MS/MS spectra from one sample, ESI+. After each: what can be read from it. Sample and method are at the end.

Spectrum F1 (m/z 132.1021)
58.0656:2 69.0338:2 69.0702:5 [C5H9+ loss of CH5NO2] 72.0446:3 72.0810:5 [C4H10N+ loss of C2H4O2] 72.9374:18 78.9972:2 86.0600:5 [C4H8NO+ loss of C2H6O] 86.0965:100 [C5H12N+ loss of CH2O2] 87.0441:4 [C4H7O2+ loss of C2H7N] 87.0998:8 88.0214:2 90.0549:4 [C3H8NO2+ loss of C3H6] 90.9476:5 97.0076:4 99.0032:2 106.9920:8 113.9639:15 114.0552:3 114.0915:4 [C6H12NO+ loss of H2O] 115.0391:5 122.0193:5 125.0026:9 132.1022:7 [C6H14NO2+ (precursor)]
Annotation: Likely formula C6H13NO2 ([M+H]+, ion C6H14NO2+). Likely class: Carboxylic acids and derivatives. Retention time: 57 s.
Possible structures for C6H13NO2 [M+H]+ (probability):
23% Leucine, CC(C)CC(N)C(=O)O
12% Isoleucine, CCC(C)C(N)C(=O)O
5% Norleucine, CCCCC(N)C(=O)O
60% other

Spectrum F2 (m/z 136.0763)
55.9349:6 58.0293:2 73.0287:2 79.0213:3 81.0700:7 [C6H9+ loss of C2HNO] 82.0652:3 91.0542:100 [C7H7+ loss of CH3NO] 92.0495:2 92.0575:9 93.0700:3 95.0490:3 95.0855:4 96.0445:2 105.0336:5 [C7H5O+ loss of CH5N] 107.0493:2 109.0763:5 110.0601:10 [C6H8NO+ loss of C2H2] 114.9711:2 116.0506:2 116.1190:2 118.0653:4 119.0494:2 120.0445:3 128.9508:12 136.0760:52 [C8H10NO+ (precursor)]
Annotation: The ion is C8H10NO+. Retention time: 69 s.

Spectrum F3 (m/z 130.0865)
57.0703:6 [C4H9+ loss of C2H3NO2] 60.0449:4 69.0702:4 71.9295:4 72.9374:10 74.0239:19 [C2H4NO2+ loss of C4H8] 74.0967:6 [C4H12N+ loss of C2O2] 78.9972:5 84.0445:100 [C4H6NO+ loss of C2H6O] 84.0809:17 [C5H10N+ loss of CH2O2] 85.0478:5 85.0649:8 [C5H9O+ loss of CH3NO] 86.0601:7 [C4H8NO+ loss of C2H4O] 86.0965:21 [C5H12N+ loss of CO2] 87.0041:7 88.0757:5 [C4H10NO+ loss of C2H2O] 88.9526:8 89.9399:7 90.9476:5 97.0076:18 101.1075:6 102.0914:4 [C5H12NO+ loss of CO] 107.9504:9 112.0757:6 [C6H10NO+ loss of H2O] 113.0597:5 [C6H9O2+ loss of NH3] 113.9638:16 125.9613:5 130.0865:18 [C6H12NO2+ (precursor)]
Annotation: The ion is C6H12NO2+. Retention time: 73 s.

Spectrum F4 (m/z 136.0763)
55.9349:4 58.0293:4 [C2H4NO+ loss of C6H6] 59.0496:3 67.0546:3 79.0215:3 79.0544:2 81.0702:8 [C6H9+ loss of C2HNO] 88.9684:3 91.0542:100 [C7H7+ loss of CH3NO] 92.0577:5 95.0605:2 95.0857:5 105.0339:4 105.0702:3 108.0811:2 109.0763:5 110.0600:8 [C6H8NO+ loss of C2H2] 114.9714:2 118.0654:5 [C8H8N+ loss of H2O] 120.0448:3 128.9509:11 136.0760:47 [C8H10NO+ (precursor)]
Annotation: The ion is C8H10NO+. Retention time: 27 s.

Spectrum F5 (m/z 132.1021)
69.0702:4 72.0810:3 72.9374:13 86.0601:5 [C4H8NO+ loss of C2H6O] 86.0965:100 [C5H12N+ loss of CH2O2] 87.0441:3 87.0998:6 88.0042:9 88.0234:6 89.0020:7 90.0550:3 90.9476:5 97.0097:3 98.0073:3 99.0033:3 106.9920:6 113.9638:13 115.0391:3 115.9642:4 122.0194:5 125.0028:6 132.1021:5 [C6H14NO2+ (precursor)]
Annotation: Likely formula C6H13NO2 ([M+H]+, ion C6H14NO2+). Likely class: Carboxylic acids and derivatives. Retention time: 16 s.
Possible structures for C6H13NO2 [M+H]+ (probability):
22% Leucine, CC(C)CC(N)C(=O)O
12% Isoleucine, CCC(C)C(N)C(=O)O
5% Norleucine, CCCCC(N)C(=O)O
61% other

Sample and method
Run details: blank injection
